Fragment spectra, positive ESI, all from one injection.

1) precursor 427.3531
81.070 ... 4, 83.086 ... 6 <C6H11+>, 85.101 ... 2, 86.097 ... 4, 95.086 ... 6 <C7H11+>
97.101 ... 5 <C7H13+>, 109.101 ... 3, 111.117 ... 3, 118.086 ... 100 <C5H12NO2+>, 123.117 ... 4 <C9H15+>
129.102 ... 27 <C6H13N2O+>, 137.133 ... 2, 157.097 ... 4 <C7H13N2O2+>, 175.108 ... 15 <C7H15N2O3+>, 235.242 ... 2
282.279 ... 31 <C18H36NO+>, 310.274 ... 23 <C19H36NO2+>, 324.326 ... 8 <C21H42NO+>
Which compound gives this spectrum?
Ion C24H47N2O4+, likely [M+H]+ of C24H46N2O4; structure open. Class: Carboxylic acids and derivatives. It comes off at 337 s.

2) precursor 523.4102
81.070 ... 9 <C6H9+>, 83.086 ... 5 <C6H11+>, 85.101 ... 4 <C6H13+>, 95.085 ... 11 <C7H11+>, 97.101 ... 4 <C7H13+>
109.101 ... 5 <C8H13+>, 123.116 ... 4 <C9H15+>, 137.132 ... 3 <C10H17+>, 144.028 ... 3, 147.942 ... 2
212.110 ... 2, 263.883 ... 2, 472.835 ... 2, 505.400 ... 9 <C30H53N2O4+>, 523.411 ... 100 <precursor>
What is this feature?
Formula C30H54N2O5 ([M+H]+), rings plus double bonds: 5. No structure assigned. It comes off at 371 s.

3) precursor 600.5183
81.070 ... 11 <C6H9+>, 83.086 ... 8 <C6H11+>, 85.101 ... 6 <C6H13+>, 95.086 ... 13 <C7H11+>, 97.101 ... 5 <C7H13+>
109.101 ... 8 <C8H13+>, 111.117 ... 3, 117.055 ... 2, 123.117 ... 5 <C9H15+>, 137.132 ... 3
243.232 ... 3, 299.258 ... 100 <C18H35O3+>, 309.279 ... 54 <C20H37O2+>, 341.269 ... 7 <C20H37O4+>, 565.483 ... 26 <C35H65O5+>
Best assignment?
Ion formula C35H70NO6+; adduct and structure open. Class: Glycerolipids. It comes off at 429 s.

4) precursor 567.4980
81.070 ... 21 <C6H9+>, 83.086 ... 13 <C6H11+>, 85.101 ... 8 <C6H13+>, 95.086 ... 28 <C7H11+>, 97.101 ... 14 <C7H13+>
109.101 ... 17 <C8H13+>, 111.117 ... 9 <C8H15+>, 123.117 ... 10 <C9H15+>, 125.133 ... 3, 137.133 ... 6 <C10H17+>
151.149 ... 2, 225.222 ... 2, 325.274 ... 2, 341.269 ... 100 <C20H37O4+>, 369.301 ... 11 <C22H41O4+>
Best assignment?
The ion is best explained as C35H67O5+. It comes off at 435 s.

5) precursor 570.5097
81.070 ... 15 <C6H9+>, 83.086 ... 8 <C6H11+>, 85.102 ... 6 <C6H13+>, 95.086 ... 20 <C7H11+>, 97.065 ... 3
97.101 ... 6 <C7H13+>, 109.101 ... 10 <C8H13+>, 111.117 ... 5 <C8H15+>, 121.101 ... 7 <C9H13+>, 123.117 ... 8 <C9H15+>
135.117 ... 7 <C10H15+>, 137.133 ... 4, 219.211 ... 5 <C16H27+>, 227.201 ... 4 <C14H27O2+>, 285.243 ... 6 <C17H33O3+>
299.259 ... 100 <C18H35O3+>, 311.258 ... 8 <C19H35O3+>, 535.473 ... 73 <C34H63O4+>
Best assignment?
DG 15:0_16:1, C34H64O5, [M+NH4]+; diacylglycerol by its class-specific fragments. It comes off at 449 s.

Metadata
Source: Bacillus subtilis
Instrument: Q Exactive
Study: Bacillus-Fungus interaction IV
